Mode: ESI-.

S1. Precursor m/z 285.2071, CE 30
59.014 100 <C2H3O2->; 87.009 36 <C3H3O3- loss of C13H26O>; 267.196 33 <C16H27O3- loss of H2O>; 285.208 89 <precursor>
What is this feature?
Ion formula C16H29O4-; adduct and structure open. tR 11.6 min.

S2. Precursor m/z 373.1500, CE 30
53.057 16; 59.014 100 <C2H3O2->; 87.009 30 <C3H3O3->; 340.980 18
Annotation?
Ion formula C17H25O9-; adduct and structure open. tR 11.6 min.

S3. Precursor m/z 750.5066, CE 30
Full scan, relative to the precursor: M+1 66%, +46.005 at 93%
134.864 22; 257.227 29 <C19H29->; 269.250 62; 301.218 100 <C20H29O2->
Which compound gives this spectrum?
Best ion formula, uncertain: C42H73NO8P-. tR 11.6 min.

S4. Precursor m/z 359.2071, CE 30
57.035 13 <C3H5O->; 59.014 100 <C2H3O2->; 87.009 13 <C3H3O3->; 113.061 13 <C6H9O2->
What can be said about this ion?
Ion formula C18H31O7-; adduct and structure open. tR 11.6 min.

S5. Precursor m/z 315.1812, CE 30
59.014 100 <C2H3O2->; 87.008 15 <C3H3O3->; 113.061 13 <C6H9O2->; 132.998 12; 255.232 12; 315.183 27 <precursor>
Annotation?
Ion formula C16H27O6-; adduct and structure open. tR 11.6 min.

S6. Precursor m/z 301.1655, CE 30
59.014 100 <C2H3O2->; 80.032 13; 99.045 16 <C5H7O2->; 301.165 31 <precursor>
Annotation?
Ion formula C15H25O6-; adduct and structure open. tR 11.6 min.

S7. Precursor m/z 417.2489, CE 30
59.014 100 <C2H3O2->; 87.009 15 <C3H3O3->; 99.045 10 <C5H7O2->; 113.061 13 <C6H9O2->
Identity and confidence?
Ion formula C21H37O8-; adduct and structure open. tR 11.6 min.

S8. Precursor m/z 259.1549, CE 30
57.035 18 <C3H5O->; 59.014 68 <C2H3O2->; 63.017 14; 74.008 17; 87.009 100 <C3H3O3- loss of C10H20O2>; 93.957 15; 99.045 22 <C5H7O2- loss of C8H16O3>; 111.081 17 <C7H11O- loss of C6H12O4>; 113.061 15 <C6H9O2- loss of C7H14O3>; 225.155 13; 259.156 53 <precursor>
Which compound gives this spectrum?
Ion formula C13H23O5-; adduct and structure open. tR 11.6 min.

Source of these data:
Organism or sample type: Caenorhabditis elegans
Acquired on: Thermo Orbitrap ID-X Tribrid
Preparation in this study: ~5,000 day 1 adult worms, Folch extraction with LipidSplash standards; reversed phase C18 UHPLC (Accucore), Orbitrap ID-X, positive and negative ESI, data-dependent MS2.
Genotype: osm-8(dr170) mutant
Time: day 1 adult
Method: negative mode lipidomics, C18
Material: whole worms (day 1 adults)
Medium: NGM plates with OP50, 51 mM NaCl
Title: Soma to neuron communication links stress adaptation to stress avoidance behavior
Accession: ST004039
